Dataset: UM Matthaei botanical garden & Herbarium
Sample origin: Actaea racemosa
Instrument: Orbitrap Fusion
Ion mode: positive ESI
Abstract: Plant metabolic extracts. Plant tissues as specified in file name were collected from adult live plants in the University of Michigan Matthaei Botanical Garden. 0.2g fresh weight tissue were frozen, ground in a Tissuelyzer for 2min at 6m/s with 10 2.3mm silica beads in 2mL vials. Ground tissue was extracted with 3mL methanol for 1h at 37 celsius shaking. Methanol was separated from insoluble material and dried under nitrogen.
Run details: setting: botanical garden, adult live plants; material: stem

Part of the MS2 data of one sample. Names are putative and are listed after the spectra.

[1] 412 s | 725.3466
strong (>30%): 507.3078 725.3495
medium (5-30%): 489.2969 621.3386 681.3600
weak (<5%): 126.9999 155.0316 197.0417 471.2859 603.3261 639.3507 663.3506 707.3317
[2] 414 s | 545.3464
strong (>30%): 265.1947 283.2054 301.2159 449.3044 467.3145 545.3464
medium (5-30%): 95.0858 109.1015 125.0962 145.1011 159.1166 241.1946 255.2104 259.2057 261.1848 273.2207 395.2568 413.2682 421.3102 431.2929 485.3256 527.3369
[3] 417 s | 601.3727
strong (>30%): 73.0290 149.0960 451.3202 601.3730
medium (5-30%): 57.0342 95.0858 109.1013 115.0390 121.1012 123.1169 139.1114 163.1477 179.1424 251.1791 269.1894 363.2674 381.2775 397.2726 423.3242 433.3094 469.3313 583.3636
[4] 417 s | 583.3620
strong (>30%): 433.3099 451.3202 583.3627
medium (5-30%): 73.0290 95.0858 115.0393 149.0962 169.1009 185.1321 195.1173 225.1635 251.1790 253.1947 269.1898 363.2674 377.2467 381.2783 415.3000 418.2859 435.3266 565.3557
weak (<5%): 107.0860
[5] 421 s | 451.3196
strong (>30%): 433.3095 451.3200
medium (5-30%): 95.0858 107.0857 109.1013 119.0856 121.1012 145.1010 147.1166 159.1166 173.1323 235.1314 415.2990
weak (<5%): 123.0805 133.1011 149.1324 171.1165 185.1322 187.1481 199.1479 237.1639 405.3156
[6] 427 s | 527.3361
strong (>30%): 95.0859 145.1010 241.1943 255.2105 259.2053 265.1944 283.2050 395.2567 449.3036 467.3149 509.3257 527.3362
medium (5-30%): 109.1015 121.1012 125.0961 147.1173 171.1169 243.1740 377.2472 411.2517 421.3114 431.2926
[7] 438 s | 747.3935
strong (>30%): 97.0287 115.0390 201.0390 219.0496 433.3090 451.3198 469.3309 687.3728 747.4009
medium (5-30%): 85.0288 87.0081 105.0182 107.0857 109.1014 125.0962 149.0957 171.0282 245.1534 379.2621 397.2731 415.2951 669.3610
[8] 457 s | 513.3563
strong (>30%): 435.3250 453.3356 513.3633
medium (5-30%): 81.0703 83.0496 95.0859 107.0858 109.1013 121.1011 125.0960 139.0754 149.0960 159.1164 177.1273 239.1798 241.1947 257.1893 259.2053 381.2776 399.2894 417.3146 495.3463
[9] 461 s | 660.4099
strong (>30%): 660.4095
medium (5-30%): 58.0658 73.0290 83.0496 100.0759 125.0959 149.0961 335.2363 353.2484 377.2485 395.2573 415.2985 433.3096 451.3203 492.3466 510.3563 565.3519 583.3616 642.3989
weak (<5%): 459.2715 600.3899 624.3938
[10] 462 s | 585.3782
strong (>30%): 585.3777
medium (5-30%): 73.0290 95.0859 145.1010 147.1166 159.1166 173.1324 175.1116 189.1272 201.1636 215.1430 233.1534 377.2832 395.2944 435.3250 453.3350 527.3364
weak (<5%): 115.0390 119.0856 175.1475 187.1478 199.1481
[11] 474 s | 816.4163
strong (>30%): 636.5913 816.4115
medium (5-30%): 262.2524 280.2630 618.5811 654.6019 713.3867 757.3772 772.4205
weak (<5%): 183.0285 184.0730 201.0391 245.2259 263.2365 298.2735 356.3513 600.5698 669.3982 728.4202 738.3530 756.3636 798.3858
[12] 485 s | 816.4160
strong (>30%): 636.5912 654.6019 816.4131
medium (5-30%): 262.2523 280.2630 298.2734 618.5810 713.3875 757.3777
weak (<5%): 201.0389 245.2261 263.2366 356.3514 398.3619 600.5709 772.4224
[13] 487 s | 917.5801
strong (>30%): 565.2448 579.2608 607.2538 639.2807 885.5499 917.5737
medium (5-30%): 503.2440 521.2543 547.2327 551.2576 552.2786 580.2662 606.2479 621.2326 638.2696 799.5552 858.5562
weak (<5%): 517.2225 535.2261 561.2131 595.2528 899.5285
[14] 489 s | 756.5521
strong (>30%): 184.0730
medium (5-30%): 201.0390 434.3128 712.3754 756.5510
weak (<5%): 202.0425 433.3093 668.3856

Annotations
1 (725.3466): Likely formula C38H54O12 ([M+Na]+, ion C38H54NaO12+). Likely class: Steroids and steroid derivatives.
2 (545.3464): Composition C32H49O7+; not identified further.
3 (601.3727): Composition C35H53O8+; not identified further.
4 (583.3620): Composition C35H51O7+; not identified further.
5 (451.3196): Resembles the [M+H-H2O]+ spectrum of Maslinic acid (CC1(C)CCC2(C(=O)O)CCC3(C)C(=CCC4C5(C)CC(O)C(O)C(C)(C)C5CCC43C)C2C1, m/z 455.3520); the precursor differs by -H4. That gives C30H43O3+. Treat the relationship as a lead only. Possibly an in-source product of 4.
6 (527.3361): Tentative composition C32H47O6+.
7 (747.3935): Likely formula C40H58O13 ([M+H]+, ion C40H59O13+). Likely class: Steroids and steroid derivatives.
8 (513.3563): Not annotated.
9 (660.4099): Tentative composition C37H58NO9+.
10 (585.3782): Composition C35H53O7+; not identified further.
11 (816.4163): Unknown.
12 (816.4160): Unassigned.
13 (917.5801): Unknown.
14 (756.5521): Lipid: PC 34:3 (C42H78NO8P, [M+H]+).
